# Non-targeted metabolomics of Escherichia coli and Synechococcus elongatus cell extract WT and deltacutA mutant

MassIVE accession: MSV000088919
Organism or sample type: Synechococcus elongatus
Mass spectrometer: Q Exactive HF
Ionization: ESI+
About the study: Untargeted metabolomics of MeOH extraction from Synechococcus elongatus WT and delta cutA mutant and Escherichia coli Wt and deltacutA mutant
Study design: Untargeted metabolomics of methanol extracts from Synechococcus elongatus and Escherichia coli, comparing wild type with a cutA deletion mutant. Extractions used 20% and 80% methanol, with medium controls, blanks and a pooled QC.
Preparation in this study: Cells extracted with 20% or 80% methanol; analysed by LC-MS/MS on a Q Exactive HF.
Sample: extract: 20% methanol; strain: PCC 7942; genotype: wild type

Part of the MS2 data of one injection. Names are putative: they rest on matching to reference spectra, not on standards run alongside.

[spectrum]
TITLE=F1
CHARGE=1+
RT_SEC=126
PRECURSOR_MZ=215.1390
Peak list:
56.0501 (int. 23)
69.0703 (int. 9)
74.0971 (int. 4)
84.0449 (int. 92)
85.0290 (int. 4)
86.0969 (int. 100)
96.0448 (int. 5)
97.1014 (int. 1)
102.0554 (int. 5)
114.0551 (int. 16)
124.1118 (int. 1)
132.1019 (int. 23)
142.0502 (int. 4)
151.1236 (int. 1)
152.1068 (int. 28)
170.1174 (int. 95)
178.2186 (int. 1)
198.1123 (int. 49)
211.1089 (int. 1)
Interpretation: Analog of gamma-Glutamylleucine (CC(C)CC(NC(=O)CCC(N)C(=O)O)C(=O)O); mass difference -46.0055, -CH2O2. Formula C10H18N2O3, [M+H]+. The formula is firmer than the structure.
Annotated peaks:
  84.0449 C4H6NO+
  86.0969 C5H12N+
  96.0448 C5H6NO+
  114.0551 C5H8NO2+
  124.1118 C8H14N+ (loss of C2H5NO3)
  132.1019 C6H14NO2+ (loss of C4H5NO)
  142.0502 C6H8NO3+ (loss of C4H11N)
  151.1236 C9H15N2+ (loss of CH2O2 + H2O)
  152.1068 C9H14NO+ (loss of CH5NO2)
  170.1174 C9H16NO2+ (loss of CH3NO)
  198.1123 C10H16NO3+ (loss of NH3)

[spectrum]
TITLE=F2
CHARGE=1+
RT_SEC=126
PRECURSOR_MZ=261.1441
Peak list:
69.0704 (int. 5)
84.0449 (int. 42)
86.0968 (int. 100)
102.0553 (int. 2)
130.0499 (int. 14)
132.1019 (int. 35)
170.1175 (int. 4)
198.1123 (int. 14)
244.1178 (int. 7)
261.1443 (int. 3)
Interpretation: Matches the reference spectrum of gamma-Glutamylleucine. Formula C11H20N2O5, ion [M+H]+, structure OC(=O)C(CC(C)C)NC(=O)CCC(N)C(=O)O. Stereochemistry is not determined. Class: Organic acids and derivatives / Carboxylic acids and derivatives.
Annotated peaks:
  84.0449 C4H6NO+
  86.0968 C5H12N+
  102.0553 C4H8NO2+
  130.0499 C5H8NO3+
  132.1019 C6H14NO2+
  170.1175 C9H16NO2+ (loss of C2H5NO3)
  198.1123 C10H16NO3+ (loss of CH5NO2)
  244.1178 C11H18NO5+ (loss of NH3)
  261.1443 precursor

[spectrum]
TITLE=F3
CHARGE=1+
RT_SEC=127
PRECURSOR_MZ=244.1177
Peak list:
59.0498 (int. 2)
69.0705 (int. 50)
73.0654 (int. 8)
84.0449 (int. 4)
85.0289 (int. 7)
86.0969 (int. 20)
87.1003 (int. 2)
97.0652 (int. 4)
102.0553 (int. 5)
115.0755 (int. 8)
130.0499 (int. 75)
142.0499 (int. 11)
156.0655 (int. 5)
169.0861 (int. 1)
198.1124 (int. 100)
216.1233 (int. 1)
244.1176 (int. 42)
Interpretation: The ion is C11H18NO5+. Class: Carboxylic acids and derivatives. Confidence 1.00.
Annotated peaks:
  69.0705 C5H9+
  73.0654 C4H9O+
  84.0449 C4H6NO+
  85.0289 C4H5O2+
  86.0969 C5H12N+
  97.0652 C6H9O+
  102.0553 C4H8NO2+
  115.0755 C6H11O2+
  130.0499 C5H8NO3+
  142.0499 C6H8NO3+
  156.0655 C7H10NO3+ (loss of C4H8O2)
  198.1124 C10H16NO3+ (loss of CH2O2)
  244.1176 precursor

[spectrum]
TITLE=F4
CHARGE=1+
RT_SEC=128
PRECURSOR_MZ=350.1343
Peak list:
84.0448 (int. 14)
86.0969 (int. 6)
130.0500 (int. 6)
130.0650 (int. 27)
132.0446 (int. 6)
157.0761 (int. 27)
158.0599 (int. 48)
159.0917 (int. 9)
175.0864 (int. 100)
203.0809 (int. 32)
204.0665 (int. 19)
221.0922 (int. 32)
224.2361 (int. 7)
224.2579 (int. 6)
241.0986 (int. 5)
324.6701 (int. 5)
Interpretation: Likely formula C16H19N3O6 ([M+H]+, ion C16H20N3O6+). Class: Carboxylic acids and derivatives. Confidence 0.97.
Chance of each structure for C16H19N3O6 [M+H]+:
  NC(CCC(=O)NC(CC1C(=O)Nc2ccccc21)C(=O)O)C(=O)O (in silico), p=0.14
  something else, p=0.86
Annotated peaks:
  84.0448 C4H6NO+
  86.0969 C5H12N+
  130.0500 C5H8NO3+
  130.0650 C9H8N+
  132.0446 C8H6NO+
  157.0761 C10H9N2+
  158.0599 C10H8NO+
  159.0917 C10H11N2+
  175.0864 C10H11N2O+
  204.0665 C11H10NO3+
  221.0922 C11H13N2O3+

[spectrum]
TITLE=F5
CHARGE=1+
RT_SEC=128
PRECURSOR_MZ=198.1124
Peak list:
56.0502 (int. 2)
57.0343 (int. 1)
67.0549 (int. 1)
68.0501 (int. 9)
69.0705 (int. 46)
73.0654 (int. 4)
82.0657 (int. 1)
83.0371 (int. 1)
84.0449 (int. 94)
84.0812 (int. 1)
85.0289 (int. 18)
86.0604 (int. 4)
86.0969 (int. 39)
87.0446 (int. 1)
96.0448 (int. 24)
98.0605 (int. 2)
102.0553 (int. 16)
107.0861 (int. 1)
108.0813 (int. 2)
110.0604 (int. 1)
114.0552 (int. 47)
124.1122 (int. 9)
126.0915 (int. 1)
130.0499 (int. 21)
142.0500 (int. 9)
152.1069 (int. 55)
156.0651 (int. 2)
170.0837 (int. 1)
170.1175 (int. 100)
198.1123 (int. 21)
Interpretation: The ion is C10H16NO3+. Class: Carboxylic acids and derivatives. Confidence 1.00.
Annotated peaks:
  68.0501 C4H6N+
  69.0705 C5H9+
  84.0449 C4H6NO+
  85.0289 C4H5O2+
  86.0969 C5H12N+
  96.0448 C5H6NO+
  102.0553 C4H8NO2+ (loss of C6H8O)
  114.0552 C5H8NO2+ (loss of C5H8O)
  124.1122 C8H14N+ (loss of C2H2O3)
  130.0499 C5H8NO3+ (loss of C5H8)
  142.0500 C6H8NO3+ (loss of C4H8)
  152.1069 C9H14NO+ (loss of CH2O2)
  170.1175 C9H16NO2+ (loss of CO)
  198.1123 precursor

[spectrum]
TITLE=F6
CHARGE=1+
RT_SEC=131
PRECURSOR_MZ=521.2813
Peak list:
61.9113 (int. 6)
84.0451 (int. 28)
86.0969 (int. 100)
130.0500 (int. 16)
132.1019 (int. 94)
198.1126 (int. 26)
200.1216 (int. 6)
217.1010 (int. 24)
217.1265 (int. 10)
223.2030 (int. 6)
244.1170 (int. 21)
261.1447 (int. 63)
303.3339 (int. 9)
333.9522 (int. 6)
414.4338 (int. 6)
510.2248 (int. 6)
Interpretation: The ion is C22H41N4O10+. Class: Carboxylic acids and derivatives. Confidence 0.99.
Annotated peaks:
  84.0451 C4H6NO+
  86.0969 C5H12N+
  130.0500 C5H8NO3+
  132.1019 C6H14NO2+
  198.1126 C10H16NO3+
  217.1010 C17H13+
  244.1170 C9H16N4O4+•
  261.1447 C11H21N2O5+

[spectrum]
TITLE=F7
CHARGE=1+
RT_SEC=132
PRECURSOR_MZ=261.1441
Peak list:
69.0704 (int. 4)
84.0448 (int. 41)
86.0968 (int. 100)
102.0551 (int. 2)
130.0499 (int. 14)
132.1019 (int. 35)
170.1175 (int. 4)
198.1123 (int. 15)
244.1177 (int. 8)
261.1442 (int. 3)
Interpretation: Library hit: gamma-Glutamylleucine; C11H20N2O5; [M+H]+; C(CC(N)C(=O)O)C(=O)NC(CC(C)C)C(=O)O. A positional isomer or stereoisomer could give the same spectrum. (Organic acids and derivatives / Carboxylic acids and derivatives).
Annotated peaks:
  84.0448 C4H6NO+
  86.0968 C5H12N+
  102.0551 C4H8NO2+
  130.0499 C5H8NO3+
  132.1019 C6H14NO2+
  170.1175 C9H16NO2+ (loss of C2H5NO3)
  198.1123 C10H16NO3+ (loss of CH5NO2)
  244.1177 C11H18NO5+ (loss of NH3)
  261.1442 precursor

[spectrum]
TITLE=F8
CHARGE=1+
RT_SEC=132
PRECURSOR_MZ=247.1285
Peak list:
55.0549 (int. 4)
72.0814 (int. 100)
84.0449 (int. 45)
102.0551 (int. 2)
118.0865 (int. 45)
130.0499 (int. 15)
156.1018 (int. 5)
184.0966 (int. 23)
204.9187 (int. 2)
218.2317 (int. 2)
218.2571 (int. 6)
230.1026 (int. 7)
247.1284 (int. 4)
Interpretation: The ion is C10H19N2O5+. Class: Carboxylic acids and derivatives. Confidence 1.00.
Annotated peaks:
  55.0549 C4H7+
  72.0814 C4H10N+
  84.0449 C4H6NO+
  118.0865 C5H12NO2+
  130.0499 C5H8NO3+
  156.1018 C8H14NO2+ (loss of C2H5NO3)
  184.0966 C9H14NO3+ (loss of CH5NO2)
  230.1026 C10H16NO5+ (loss of NH3)
  247.1284 precursor

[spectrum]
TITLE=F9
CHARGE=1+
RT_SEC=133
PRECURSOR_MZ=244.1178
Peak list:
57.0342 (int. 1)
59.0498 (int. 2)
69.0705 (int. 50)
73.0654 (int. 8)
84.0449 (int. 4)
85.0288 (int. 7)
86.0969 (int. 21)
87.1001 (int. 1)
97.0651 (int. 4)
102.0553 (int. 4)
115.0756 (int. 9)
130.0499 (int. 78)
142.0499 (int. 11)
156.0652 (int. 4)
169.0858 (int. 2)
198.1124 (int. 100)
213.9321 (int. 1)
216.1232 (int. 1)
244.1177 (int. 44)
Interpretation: The ion is C11H18NO5+. Class: Carboxylic acids and derivatives. Confidence 1.00.
Annotated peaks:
  69.0705 C5H9+
  73.0654 C4H9O+
  84.0449 C4H6NO+
  85.0288 C4H5O2+
  86.0969 C5H12N+
  102.0553 C4H8NO2+
  115.0756 C6H11O2+
  130.0499 C5H8NO3+
  142.0499 C6H8NO3+
  156.0652 C7H10NO3+ (loss of C4H8O2)
  198.1124 C10H16NO3+ (loss of CH2O2)
  244.1177 precursor

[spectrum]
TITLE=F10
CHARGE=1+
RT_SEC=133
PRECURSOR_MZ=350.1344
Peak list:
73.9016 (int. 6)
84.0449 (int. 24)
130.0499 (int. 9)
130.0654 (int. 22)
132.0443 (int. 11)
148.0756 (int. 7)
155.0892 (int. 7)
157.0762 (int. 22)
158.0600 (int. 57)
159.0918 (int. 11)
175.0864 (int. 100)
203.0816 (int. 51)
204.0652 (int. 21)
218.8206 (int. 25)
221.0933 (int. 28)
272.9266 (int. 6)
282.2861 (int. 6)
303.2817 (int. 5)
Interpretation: Likely formula C16H19N3O6 ([M+H]+, ion C16H20N3O6+). Class: Carboxylic acids and derivatives. Confidence 0.96.
Chance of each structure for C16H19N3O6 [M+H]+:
  NC(CCC(=O)NC(CC1C(=O)Nc2ccccc21)C(=O)O)C(=O)O (in silico), p=0.14
  something else, p=0.86
Annotated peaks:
  84.0449 C4H6NO+
  130.0499 C5H8NO3+
  130.0654 C9H8N+
  132.0443 C8H6NO+
  148.0756 C9H10NO+
  157.0762 C10H9N2+
  158.0600 C10H8NO+
  159.0918 C10H11N2+
  175.0864 C10H11N2O+
  203.0816 C11H11N2O2+
  204.0652 C11H10NO3+
  221.0933 C11H13N2O3+

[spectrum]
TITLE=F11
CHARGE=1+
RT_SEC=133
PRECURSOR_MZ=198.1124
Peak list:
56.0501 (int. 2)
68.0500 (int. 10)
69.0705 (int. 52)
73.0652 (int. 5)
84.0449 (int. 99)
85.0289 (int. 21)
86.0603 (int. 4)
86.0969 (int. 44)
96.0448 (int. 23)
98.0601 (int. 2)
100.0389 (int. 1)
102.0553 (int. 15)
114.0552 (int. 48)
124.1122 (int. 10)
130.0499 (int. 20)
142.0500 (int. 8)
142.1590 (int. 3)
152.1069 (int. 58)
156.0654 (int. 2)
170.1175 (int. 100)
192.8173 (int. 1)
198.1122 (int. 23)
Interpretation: The ion is C10H16NO3+. Class: Carboxylic acids and derivatives. Confidence 1.00.
Annotated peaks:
  68.0500 C4H6N+
  69.0705 C5H9+
  73.0652 C4H9O+
  84.0449 C4H6NO+
  85.0289 C4H5O2+
  86.0969 C5H12N+
  96.0448 C5H6NO+
  102.0553 C4H8NO2+ (loss of C6H8O)
  114.0552 C5H8NO2+ (loss of C5H8O)
  124.1122 C8H14N+ (loss of C2H2O3)
  130.0499 C5H8NO3+ (loss of C5H8)
  142.0500 C6H8NO3+ (loss of C4H8)
  152.1069 C9H14NO+ (loss of CH2O2)
  170.1175 C9H16NO2+ (loss of CO)
  198.1122 precursor

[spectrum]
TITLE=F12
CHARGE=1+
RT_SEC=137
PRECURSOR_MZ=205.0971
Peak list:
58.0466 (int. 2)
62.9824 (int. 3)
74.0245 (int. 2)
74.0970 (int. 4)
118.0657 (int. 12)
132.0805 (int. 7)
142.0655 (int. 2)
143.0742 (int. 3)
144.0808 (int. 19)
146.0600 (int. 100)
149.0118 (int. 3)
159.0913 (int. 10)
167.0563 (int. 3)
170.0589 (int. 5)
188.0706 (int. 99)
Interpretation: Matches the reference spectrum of Tryptophan. Formula C11H12N2O2, ion [M+H]+, structure NC(Cc1c[nH]c2ccccc12)C(=O)O. The spectrum does not separate it from O=C(O)CNCc1c[nH]c2ccccc12. Belongs to Indoles and derivatives.
Annotated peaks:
  74.0245 C2H4NO2+
  118.0657 C8H8N+ (loss of C3H5NO2)
  132.0805 C9H10N+ (loss of C2H3NO2)
  142.0655 C10H8N+ (loss of CH5NO2)
  144.0808 C10H10N+ (loss of CH3NO2)
  146.0600 C9H8NO+ (loss of C2H5NO)
  159.0913 C10H11N2+ (loss of CH2O2)
  188.0706 C11H10NO2+ (loss of NH3)

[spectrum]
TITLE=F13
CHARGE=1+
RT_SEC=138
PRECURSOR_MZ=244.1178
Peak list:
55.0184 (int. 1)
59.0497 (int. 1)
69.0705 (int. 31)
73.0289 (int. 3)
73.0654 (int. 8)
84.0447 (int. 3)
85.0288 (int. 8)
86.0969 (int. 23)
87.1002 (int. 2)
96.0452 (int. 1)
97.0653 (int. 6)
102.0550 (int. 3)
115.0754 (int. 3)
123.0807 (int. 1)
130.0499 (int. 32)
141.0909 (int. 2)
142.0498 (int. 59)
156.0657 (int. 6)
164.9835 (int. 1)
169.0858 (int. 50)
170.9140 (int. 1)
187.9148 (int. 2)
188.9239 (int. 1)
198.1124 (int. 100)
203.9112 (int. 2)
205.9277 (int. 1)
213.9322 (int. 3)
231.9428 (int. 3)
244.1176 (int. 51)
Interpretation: Likely formula C11H17NO5 ([M+H]+, ion C11H18NO5+). Class: Carboxylic acids and derivatives. Confidence 0.84.
Chance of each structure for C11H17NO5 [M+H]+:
  CC(C)CC(C(=O)O)N1CC(C(=O)O)CC1=O, p=0.37
  CCC(C)C(C(=O)O)N1CC(C(=O)O)CC1=O, p=0.05
  something else, p=0.58
Annotated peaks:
  69.0705 C5H9+
  73.0654 C4H9O+
  85.0288 C4H5O2+
  86.0969 C5H12N+
  97.0653 C6H9O+
  130.0499 C5H8NO3+
  142.0498 C6H8NO3+
  156.0657 C7H10NO3+ (loss of C4H8O2)
  169.0858 C9H13O3+ (loss of C2H5NO2)
  198.1124 C10H16NO3+ (loss of CH2O2)
  244.1176 precursor

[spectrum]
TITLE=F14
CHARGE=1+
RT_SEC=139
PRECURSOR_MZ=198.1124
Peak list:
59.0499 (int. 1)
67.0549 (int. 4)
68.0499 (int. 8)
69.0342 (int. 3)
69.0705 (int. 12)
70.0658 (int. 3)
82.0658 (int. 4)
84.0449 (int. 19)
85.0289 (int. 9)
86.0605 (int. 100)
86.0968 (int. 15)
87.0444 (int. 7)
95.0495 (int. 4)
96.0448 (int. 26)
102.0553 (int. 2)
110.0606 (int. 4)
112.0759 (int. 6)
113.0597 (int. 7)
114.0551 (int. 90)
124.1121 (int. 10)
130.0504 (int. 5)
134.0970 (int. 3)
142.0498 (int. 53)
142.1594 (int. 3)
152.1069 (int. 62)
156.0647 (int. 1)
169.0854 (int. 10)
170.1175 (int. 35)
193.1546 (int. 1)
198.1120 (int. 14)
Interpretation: The ion is C10H16NO3+. Confidence 0.99.
Annotated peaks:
  68.0499 C4H6N+
  69.0705 C5H9+
  82.0658 C5H8N+
  84.0449 C4H6NO+
  85.0289 C4H5O2+
  86.0605 C4H8NO+
  86.0968 C5H12N+
  87.0444 C4H7O2+
  95.0495 C6H7O+
  96.0448 C5H6NO+
  110.0606 C6H8NO+ (loss of C4H8O2)
  112.0759 C6H10NO+ (loss of C4H6O2)
  113.0597 C6H9O2+ (loss of C4H7NO)
  114.0551 C5H8NO2+ (loss of C5H8O)
  124.1121 C8H14N+ (loss of C2H2O3)
  130.0504 C5H8NO3+ (loss of C5H8)
  142.0498 C6H8NO3+ (loss of C4H8)
  152.1069 C9H14NO+ (loss of CH2O2)
  169.0854 C9H13O3+ (loss of CH3N)
  170.1175 C9H16NO2+ (loss of CO)
  198.1120 precursor

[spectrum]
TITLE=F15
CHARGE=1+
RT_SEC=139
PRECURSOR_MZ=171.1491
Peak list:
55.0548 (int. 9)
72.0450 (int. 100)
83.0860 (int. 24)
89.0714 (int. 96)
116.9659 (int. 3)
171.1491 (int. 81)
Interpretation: Likely formula C9H18N2O ([M+H]+, ion C9H19N2O+). Confidence 0.91.
Chance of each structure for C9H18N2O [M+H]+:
  3-Cyclohexyl-1,1-dimethylurea, CN(C)C(=O)NC1CCCCC1, p=0.28
  something else, p=0.72
Annotated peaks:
  55.0548 C4H7+
  72.0450 C3H6NO+ (loss of C6H13N)
  83.0860 C6H11+ (loss of C3H8N2O)
  89.0714 C3H9N2O+ (loss of C6H10)
  171.1491 precursor

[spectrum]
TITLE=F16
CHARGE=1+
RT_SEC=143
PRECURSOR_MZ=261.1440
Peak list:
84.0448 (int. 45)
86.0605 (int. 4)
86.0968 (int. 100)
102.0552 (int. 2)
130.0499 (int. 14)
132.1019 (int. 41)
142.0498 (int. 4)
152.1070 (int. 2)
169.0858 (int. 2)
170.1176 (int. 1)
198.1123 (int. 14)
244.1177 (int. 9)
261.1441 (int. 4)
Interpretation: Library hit: gamma-Glutamylleucine; C11H20N2O5; [M+H]+; CC(C)CC(NC(=O)CCC(N)C(=O)O)C(=O)O. No standard was run, so an isomer is possible. (Organic acids and derivatives / Carboxylic acids and derivatives).
Annotated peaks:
  84.0448 C4H6NO+
  86.0605 C4H8NO+
  86.0968 C5H12N+
  102.0552 C4H8NO2+
  130.0499 C5H8NO3+
  132.1019 C6H14NO2+
  142.0498 C6H8NO3+
  152.1070 C9H14NO+
  169.0858 C9H13O3+ (loss of C2H8N2O2)
  170.1176 C9H16NO2+ (loss of C2H5NO3)
  198.1123 C10H16NO3+ (loss of CH5NO2)
  244.1177 C11H18NO5+ (loss of NH3)
  261.1441 precursor

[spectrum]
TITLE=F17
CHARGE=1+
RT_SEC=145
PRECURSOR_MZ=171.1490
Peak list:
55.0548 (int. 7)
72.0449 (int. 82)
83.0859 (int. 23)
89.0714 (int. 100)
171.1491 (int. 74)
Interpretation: Likely formula C9H18N2O ([M+H]+, ion C9H19N2O+). Confidence 0.91.
Chance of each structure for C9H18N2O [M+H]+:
  3-Cyclohexyl-1,1-dimethylurea, CN(C)C(=O)NC1CCCCC1, p=0.28
  something else, p=0.72
Annotated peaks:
  55.0548 C4H7+
  72.0449 C3H6NO+ (loss of C6H13N)
  83.0859 C6H11+ (loss of C3H8N2O)
  89.0714 C3H9N2O+ (loss of C6H10)
  171.1491 precursor

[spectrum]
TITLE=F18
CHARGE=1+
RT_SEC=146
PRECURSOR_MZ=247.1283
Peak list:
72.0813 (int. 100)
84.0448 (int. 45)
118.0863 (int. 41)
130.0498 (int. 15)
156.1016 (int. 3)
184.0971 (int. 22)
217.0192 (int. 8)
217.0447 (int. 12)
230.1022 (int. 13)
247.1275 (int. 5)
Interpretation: The ion is C10H19N2O5+. Class: Carboxylic acids and derivatives. Confidence 1.00.
Annotated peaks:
  72.0813 C4H10N+
  84.0448 C4H6NO+
  118.0863 C5H12NO2+
  130.0498 C5H8NO3+
  184.0971 C9H14NO3+ (loss of CH5NO2)
  230.1022 C10H16NO5+ (loss of NH3)
  247.1275 precursor
